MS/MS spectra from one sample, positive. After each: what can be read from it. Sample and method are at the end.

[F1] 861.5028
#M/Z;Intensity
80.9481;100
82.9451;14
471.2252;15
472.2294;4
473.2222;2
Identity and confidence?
Not annotated. tR 4.6 min.

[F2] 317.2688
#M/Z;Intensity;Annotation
55.0548;30;C4H7+
57.0704;33;C4H9+
69.0702;92;C5H9+
81.0701;47;C6H9+
83.0857;92;C6H11+
95.0856;45;C7H11+
97.1013;100;C7H13+
109.1013;31;C8H13+
111.1170;50;C8H15+
121.1014;21;C9H13+
123.1170;20;C9H15+
133.1015;28;C10H13+
135.1171;18;C10H15+
147.1171;25;C11H15+
161.1326;23;C12H17+
175.1484;19;
245.2265;55;C18H29+ (H8O4 lost)
263.2371;53;C18H31O+ (3 H2O lost)
Annotation?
Ion C18H37O4+, likely [M+H]+ of C18H36O4; structure open. tR 4.6 min.

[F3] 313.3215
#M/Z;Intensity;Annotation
57.0704;5;C4H9+
67.0546;5;C5H7+
69.0702;8;C5H9+
71.0859;5;C5H11+
81.0701;9;C6H9+
86.0966;84;C5H12N+
95.0856;13;C7H11+
97.1014;6;C7H13+
103.1232;10;C5H15N2+
107.0859;5;C8H11+
109.1013;7;C8H13+
121.1016;7;C9H13+
135.1172;7;C10H15+
247.2425;7;
265.2531;6;
296.2950;23;C19H38NO+ (NH3 lost)
297.2985;6;
313.3216;100;C19H41N2O+ precursor
Identity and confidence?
Ion C19H41N2O+, likely [M+H]+ of C19H40N2O; structure open. Class: Fatty Acyls. tR 4.6 min.

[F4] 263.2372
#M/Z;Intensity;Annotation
57.0705;17;C4H9+
67.0546;33;C5H7+
69.0704;14;C5H9+
81.0700;72;C6H9+
93.0701;14;C7H9+
95.0856;60;C7H11+
107.0858;17;C8H11+
109.1015;47;C8H13+
119.0858;14;C9H11+
121.1016;28;C9H13+
123.1173;20;C9H15+
128.9539;17;
133.1017;21;C10H13+
147.1174;18;C11H15+
161.1331;18;C12H17+
163.1486;17;C12H19+
245.2264;57;C18H29+ (H2O lost)
263.2372;100;C18H31O+ precursor
Annotation?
Ion formula C18H31O+; adduct and structure open. tR 4.7 min.

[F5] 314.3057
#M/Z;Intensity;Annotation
57.0704;16;C4H9+
69.0703;21;C5H9+
71.0859;11;C5H11+
72.0812;23;
81.0701;23;C6H9+
83.0857;20;C6H11+
86.0966;10;
95.0857;21;C7H11+
97.1014;18;C7H13+
109.1013;17;C8H13+
121.1015;14;C9H13+
135.1172;20;C10H15+
149.1327;17;C11H17+
247.2423;33;C18H31+ (CH9NO2 lost)
265.2529;30;C18H33O+ (CH7NO lost)
296.2950;25;C19H38NO+ (H2O lost)
297.2988;13;
314.3058;100;C19H40NO2+ precursor
Best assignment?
Ion formula C19H40NO2+; adduct and structure open. tR 4.7 min.

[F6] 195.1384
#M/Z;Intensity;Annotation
67.0546;27;C5H7+
81.0701;50;C6H9+
89.0598;78;
93.0700;43;C7H9+
95.0492;29;C6H7O+
95.0856;23;C7H11+
107.0855;26;C8H11+ (C4H8O2 lost)
133.0863;23;
133.1015;13;C10H13+ (C2H6O2 lost)
135.1172;100;C10H15+ (C2H4O2 lost)
136.1206;13;
149.0600;20;
153.1390;32;
159.1169;18;C12H15+ (2 H2O lost)
167.0705;36;
172.9778;14;
177.1277;22;C12H17O+ (H2O lost)
195.1387;20;C12H19O2+ precursor
Identity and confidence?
Ion formula C12H19O2+; adduct and structure open. tR 4.8 min.

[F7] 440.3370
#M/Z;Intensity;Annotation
115.0756;8;C6H11O2+
145.1015;4;
147.1171;4;
159.1170;8;C12H15+
161.1326;4;
199.1488;7;C15H19+
209.1328;7;C16H17+
213.1642;10;C16H21+
227.1432;8;
227.1797;6;
241.1951;4;C18H25+
319.2423;11;
337.2528;16;C24H33O+
338.2563;5;
369.2791;100;C25H37O2+ (H9NO3 lost)
370.2825;30;
387.2897;36;C25H39O3+ (2 H2O + NH3 lost)
388.2931;12;
Annotation?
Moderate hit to Cholic Acid, Methyl Ester, COC(=O)CCC(C)C1CCC2C3C(O)CC4CC(O)CCC4(C)C3CC(O)C12C; C25H42O5 as [M+NH4]+. The formula is firmer than the structure. tR 4.9 min.

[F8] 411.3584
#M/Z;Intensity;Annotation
72.0811;16;C4H10N+
113.1076;5;C6H13N2+
114.0916;79;C6H12NO+
115.0949;5;
131.1183;100;C6H15N2O+
132.1217;6;
334.3109;10;C22H40NO+ (C2H7NO2 lost)
335.3141;2;
351.3378;4;
357.2795;3;
393.3480;49;C24H45N2O2+ (H2O lost)
394.3512;13;
Best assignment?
Ion C24H47N2O3+, likely [M+H]+ of C24H46N2O3; structure open. tR 4.9 min.

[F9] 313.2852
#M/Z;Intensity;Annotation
57.0704;3;
71.0859;2;
72.0448;2;
72.0811;18;C4H10N+
95.0856;2;
113.1075;5;C6H13N2+
114.0917;87;C6H12NO+
115.0950;6;
131.1183;100;C6H15N2O+
132.1216;6;
254.2481;13;C16H32NO+ (C2H5NO lost)
255.2512;2;
271.2745;4;C16H35N2O+ (C2H2O lost)
313.2853;28;C18H37N2O2+ precursor
Which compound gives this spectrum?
Ion formula C18H37N2O2+; adduct and structure open. tR 4.9 min.

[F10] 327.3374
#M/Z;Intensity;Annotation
57.0704;6;C4H9+
71.0859;4;C5H11+
72.0811;65;C4H10N+
73.0844;4;
81.0701;3;C6H9+
83.0856;3;C6H11+
85.1014;6;C6H13+
89.1074;4;C4H13N2+
91.8889;3;
95.0855;6;C7H11+
97.1014;3;C7H13+
109.1014;3;C8H13+
123.1169;2;C9H15+
173.1656;2;
239.2369;3;C16H31O+ (C4H12N2 lost)
310.3107;100;C20H40NO+ (NH3 lost)
311.3140;24;
327.3372;78;C20H43N2O+ precursor
Which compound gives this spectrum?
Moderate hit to palmitoylputrescine, CCCCCCCCCCCCCCCC(=O)NCCCCN; C20H42N2O as [M+H]+. The formula is firmer than the structure. Chain, branch and double-bond positions are not determined. tR 5.0 min.

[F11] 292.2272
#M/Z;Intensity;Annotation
57.0704;3;C4H9+ (*CCCC)
71.0858;5;C5H11+ (*CCCCC)
81.0701;3;C6H9+
89.0598;6;
93.0700;2;C7H9+
95.0856;4;C7H11+
107.0857;2;
121.0651;100;C8H9O+ (*CCc1ccc(O)cc1)
122.0684;10;
138.0918;39;C8H12NO+ (*NCCc1ccc(O)cc1)
139.0951;3;
151.0969;3;
292.2273;18;C18H30NO2+ precursor
Best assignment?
[M+H]+ of N-[2-(4-hydroxyphenyl)ethyl]decanamide (C18H29NO2); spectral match. CCCCCCCCCC(=O)NCCc1ccc(O)cc1. tR 5.0 min.

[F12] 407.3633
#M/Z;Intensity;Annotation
81.0701;3;
86.0965;47;C5H12N+
87.1000;4;
90.9768;10;
95.0856;3;
111.9513;3;
114.0916;5;C6H12NO+
128.1073;43;C7H14NO+
131.1185;5;C6H15N2O+
145.1339;100;C7H17N2O+
146.1371;5;
158.9642;3;
197.1906;6;C13H25O+
229.9468;3;
257.7525;3;
355.2625;6;
400.2138;3;
407.3638;20;C25H47N2O2+ precursor
What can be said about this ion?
Ion C25H47N2O2+, likely [M+H]+ of C25H46N2O2; structure open. tR 5.0 min.

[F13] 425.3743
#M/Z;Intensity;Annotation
69.0703;2;
72.0447;3;
86.0966;41;C5H12N+
90.9767;4;
128.1073;44;C7H14NO+
129.1104;3;
145.1339;100;C7H17N2O+
146.1372;7;
220.9351;2;
348.3266;4;
355.2635;15;
356.2671;2;
365.3536;4;
373.2748;4;
407.3635;44;C25H47N2O2+ (H2O lost)
408.3667;14;
What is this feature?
Ion C25H49N2O3+, likely [M+H]+ of C25H48N2O3; structure open. tR 5.1 min.

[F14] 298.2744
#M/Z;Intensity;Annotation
55.0548;29;
57.0704;24;C4H9+
67.0546;48;C5H7+
69.0703;62;C5H9+
81.0701;92;C6H9+
83.0857;61;C6H11+
95.0856;100;C7H11+
97.1013;50;C7H13+
109.1014;73;C8H13+
121.1015;26;C9H13+
123.1171;39;C9H15+
133.1016;29;C10H13+
147.1172;26;C11H15+
149.1328;24;C11H17+
161.1327;23;C12H17+
245.2265;64;C18H29+ (2 H2O + NH3 lost)
263.2372;74;C18H31O+ (H2O + NH3 lost)
280.2638;46;C18H34NO+ (H2O lost)
What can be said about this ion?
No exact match. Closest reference: FA 18:2 ([M+H]+ 281.2475), shifted by +17.0265 (+H3N). That gives C18H36NO2+. Most simply ammonia added, most simply the ammonium adduct of the same compound, position undetermined. Treat the relationship as a lead only. tR 5.1 min.

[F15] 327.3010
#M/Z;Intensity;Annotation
57.0704;2;
72.0447;3;
86.0966;41;C5H12N+
128.1073;45;C7H14NO+
129.1106;3;
145.1339;100;C7H17N2O+
146.1371;8;
268.2636;6;C17H34NO+ (C2H5NO lost)
285.2901;5;C17H37N2O+ (C2H2O lost)
327.3008;30;C19H39N2O2+ precursor
Identity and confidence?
Ion C19H39N2O2+, likely [M+H]+ of C19H38N2O2; structure open. tR 5.1 min.
Candidates for C19H38N2O2 [M+H]+, with the chance of each: CCCCCCCCCCCC(=O)NCCCCCNC(C)=O (in silico) (0.21) | other (0.79)

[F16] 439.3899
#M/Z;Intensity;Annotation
69.0703;5;C5H9+
86.0602;4;C4H8NO+
86.0966;70;C5H12N+
90.9768;10;
98.9843;4;
142.1231;44;C8H16NO+
143.1263;6;
155.0108;10;
158.9643;6;
159.1494;100;C8H19N2O+
160.1525;9;
348.3265;10;C23H42NO+ (C3H9NO2 lost)
365.3531;10;C23H45N2O+ (C3H6O2 lost)
366.3571;4;
421.3791;53;C26H49N2O2+ (H2O lost)
422.3822;21;
423.3855;3;
439.3893;3;C26H51N2O3+ precursor
Identity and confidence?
Best ion formula, uncertain: C26H51N2O3+. tR 5.2 min.

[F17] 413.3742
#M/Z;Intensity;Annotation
72.0447;2;
72.0811;18;C4H10N+
80.9480;2;
90.9767;4;
113.1076;5;C6H13N2+
114.0916;96;C6H12NO+
115.0950;7;
119.0858;8;C9H11+
131.1183;100;C6H15N2O+
132.1216;8;
336.3264;12;C22H42NO+ (C2H7NO2 lost)
337.3293;4;
353.3521;4;
395.3634;56;C24H47N2O2+ (H2O lost)
396.3668;18;
397.3691;2;
Best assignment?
Ion C24H49N2O3+, likely [M+H]+ of C24H48N2O3; structure open. tR 5.2 min.
Candidates for C24H48N2O3 [M+H]+, with the chance of each: CCCCCCC(O)CCCCCCCCCCC(=O)NCCCCNC(C)=O (in silico) (0.17) | other (0.83)

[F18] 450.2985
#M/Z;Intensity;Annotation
55.0548;10;
67.0546;17;C5H7+
69.0703;15;C5H9+
81.0701;27;C6H9+
83.0857;18;C6H11+
95.0856;34;C7H11+
97.1013;13;C7H13+
98.9842;16;H4O4P+
109.1014;24;C8H13+
155.0106;10;C3H8O5P+
173.0213;10;
278.2844;100;C19H36N+
279.2876;20;
296.2951;78;C19H38NO+
297.2988;15;
376.2623;16;C19H39NO4P+ (C3H6O2 lost)
432.2870;30;C22H43NO5P+ (H2O lost)
450.2985;37;C22H45NO6P+ precursor
What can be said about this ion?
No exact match. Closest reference: LPE O-18:2 ([M+H]+ 464.3136), shifted by -14.0157 (-CH2). That gives C22H44NO6P ([M+H]+). The link is tentative. tR 5.3 min.

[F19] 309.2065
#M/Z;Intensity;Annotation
67.0547;37;C5H7+
69.0703;14;C5H9+
71.0859;22;C5H11+
79.0545;16;C6H7+
81.0702;14;C6H9+
93.0700;25;C7H9+
97.1014;18;C7H13+
107.0857;38;C8H11+
109.1013;22;C8H13+
125.0965;22;C8H13O+
135.0809;19;C9H11O+
151.1121;21;C10H15O+
165.0912;85;C10H13O2+
171.1021;33;C9H15O3+
193.1227;27;C12H17O2+
245.1904;25;C17H25O+ (CH2O2 + H2O lost)
291.1957;100;C18H27O3+ (H2O lost)
292.1985;19;
What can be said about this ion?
Ion C18H29O4+, likely [M+H]+ of C18H28O4; structure open. tR 5.3 min.

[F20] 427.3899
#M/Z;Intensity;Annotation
72.0447;3;
86.0966;40;C5H12N+
87.0999;2;
128.1073;39;C7H14NO+
129.1107;3;
145.1339;100;C7H17N2O+
146.1371;7;
350.3419;4;C23H44NO+ (C2H7NO2 lost)
367.3686;4;
409.3791;51;C25H49N2O2+ (H2O lost)
410.3824;15;
Best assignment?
Ion C25H51N2O3+, likely [M+H]+ of C25H50N2O3; structure open. tR 5.4 min.
Candidates for C25H50N2O3 [M+H]+, with the chance of each: CCCCCCC(O)CCCCCCCCCCC(=O)NCCCCCNC(C)=O (in silico) (0.13) | other (0.87)

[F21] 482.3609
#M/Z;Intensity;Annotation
60.0812;4;C3H10N+
86.0966;11;C5H12N+
88.0394;2;
104.1071;100;C5H14NO+
105.1105;6;
125.0001;5;C2H6O4P+
155.0107;2;
184.0738;13;C5H15NO4P+
310.2743;6;
482.3610;10;C24H53NO6P+ precursor
What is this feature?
[M+H]+ of LPC O-16:0, C24H52NO6P; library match, given at the level the spectrum supports. tR 5.4 min.

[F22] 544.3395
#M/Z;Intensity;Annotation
62.9822;2;
67.0546;3;
86.0965;16;C5H12N+
90.9768;3;
104.1071;100;C5H14NO+
105.1106;5;
146.9821;13;C2H5NaO4P+
339.2896;6;C21H39O3+
341.2068;32;
342.2101;8;
485.2646;21;C23H43NaO7P+ (C3H9N lost)
486.2680;3;
544.3389;8;C26H52NNaO7P+ precursor
Best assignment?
Ion C26H52NNaO7P+, likely [M+Na]+ of C26H52NO7P; structure open. tR 5.4 min.

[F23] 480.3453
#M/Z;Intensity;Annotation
60.0813;6;C3H10N+
86.0966;34;C5H12N+
87.0999;2;
104.1071;100;C5H14NO+
105.1105;4;
125.0002;21;C2H6O4P+
155.0106;3;
181.0264;13;C5H10O5P+
184.0738;27;C5H15NO4P+
240.0997;7;C8H19NO5P+
264.2686;2;
308.2950;6;C20H38NO+
310.2741;7;C19H36NO2+
480.3452;22;C24H51NO6P+ precursor
What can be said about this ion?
Ion formula C24H51NO6P+; adduct and structure open. tR 5.4 min.

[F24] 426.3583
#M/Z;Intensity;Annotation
60.0813;10;C3H10N+
85.0286;100;C4H5O2+
86.0320;4;
86.0966;3;
128.1074;7;C7H14NO+
144.1023;3;
145.1339;13;
355.2636;14;
356.2666;3;
373.2741;3;
409.3793;9;
426.3582;33;C25H48NO4+ precursor
What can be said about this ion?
[M+H]+ of CAR 18:1, C25H47NO4 (rule-based lipid annotation). tR 5.4 min.

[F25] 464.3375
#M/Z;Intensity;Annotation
81.0702;4;
91.8886;2;
95.0857;3;
109.1014;2;
119.0495;4;C8H7O+
121.0652;8;C8H9O+
123.0443;6;C7H7O2+
136.0762;92;C8H10NO+
137.0795;9;
138.0917;3;
147.0445;5;C9H7O2+
165.0549;56;C9H9O3+
166.0580;5;
182.0817;100;C9H12NO3+
183.0853;9;
400.3215;4;
401.3245;2;
446.3272;4;
Identity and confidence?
Ion C27H46NO5+, likely [M+H]+ of C27H45NO5; structure open. Class: Carboxylic acids and derivatives. tR 5.4 min.

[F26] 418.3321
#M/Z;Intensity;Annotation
67.0546;2;
69.0702;2;
81.0701;4;C6H9+
83.0857;2;
93.0700;3;
95.0856;4;C7H11+
109.1013;3;
121.0651;100;C8H9O+
122.0684;8;
138.0918;36;C8H12NO+
139.0950;3;
400.3213;23;C26H42NO2+ (H2O lost)
401.3244;7;
What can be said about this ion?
Ion C26H44NO3+, likely [M+H]+ of C26H43NO3; structure open. Class: Phenols. tR 5.5 min.

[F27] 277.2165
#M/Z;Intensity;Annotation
67.0546;64;C5H7+
69.0702;21;C5H9+
79.0546;28;C6H7+
80.9481;54;
81.0701;88;C6H9+
93.0700;44;C7H9+
95.0856;100;C7H11+
107.0857;42;C8H11+
109.1014;33;C8H13+
111.0807;24;C7H11O+
121.1015;57;C9H13+
123.1171;19;C9H15+
131.0859;17;C10H11+
133.1016;23;C10H13+
135.1172;55;C10H15+
149.0238;25;
149.1327;35;C11H17+
277.2164;60;C18H29O2+ precursor
Identity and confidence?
Ion formula C18H29O2+; adduct and structure open. tR 5.5 min.

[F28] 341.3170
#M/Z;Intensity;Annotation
57.0704;2;
72.0447;3;
72.0811;19;C4H10N+
90.9768;5;
95.0856;3;
113.1077;4;C6H13N2+
114.0916;95;C6H12NO+
115.0948;6;
131.1183;100;C6H15N2O+
132.1215;6;
282.2793;14;C18H36NO+ (C2H5NO lost)
283.2825;3;
299.3055;5;C18H39N2O+ (C2H2O lost)
341.3165;25;C20H41N2O2+ precursor
Annotation?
Ion C20H41N2O2+, likely [M+H]+ of C20H40N2O2; structure open. tR 5.5 min.
Candidates for C20H40N2O2 [M+H]+, with the chance of each: N-Acetyl-Myristoyl-Putrescine, CCCCCCCCCCCCCC(=O)NCCCCNC(C)=O (in silico) (0.09) | other (0.91)

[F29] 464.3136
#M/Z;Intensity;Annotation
67.0547;6;
69.0703;5;
81.0701;13;C6H9+
83.0857;6;C6H11+
84.0810;11;C5H10N+
95.0856;14;C7H11+
98.9842;8;H4O4P+
109.1015;9;C8H13+
121.0650;9;
155.0109;6;C3H8O5P+
182.0817;9;
292.3002;100;C20H38N+
293.3033;18;
310.3107;56;C20H40NO+
311.3141;11;
339.1911;9;
446.3026;14;C23H45NO5P+ (H2O lost)
464.3142;22;C23H47NO6P+ precursor
Which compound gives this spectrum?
[M+H]+ of C23H46NO6P. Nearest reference: LPE O-18:2; the fit is partial. tR 5.5 min.

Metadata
Species: Homo sapiens
Acquired on: Q Exactive
Preparation in this study: Fecal samples analysed by untargeted LC-MS on a Q Exactive.
Study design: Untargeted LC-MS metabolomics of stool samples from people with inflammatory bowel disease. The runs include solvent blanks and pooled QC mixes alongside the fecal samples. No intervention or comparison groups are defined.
Material: feces
Clinical group: inflammatory bowel disease
Dataset: IBD Stool Samples Metabolomics
Tags: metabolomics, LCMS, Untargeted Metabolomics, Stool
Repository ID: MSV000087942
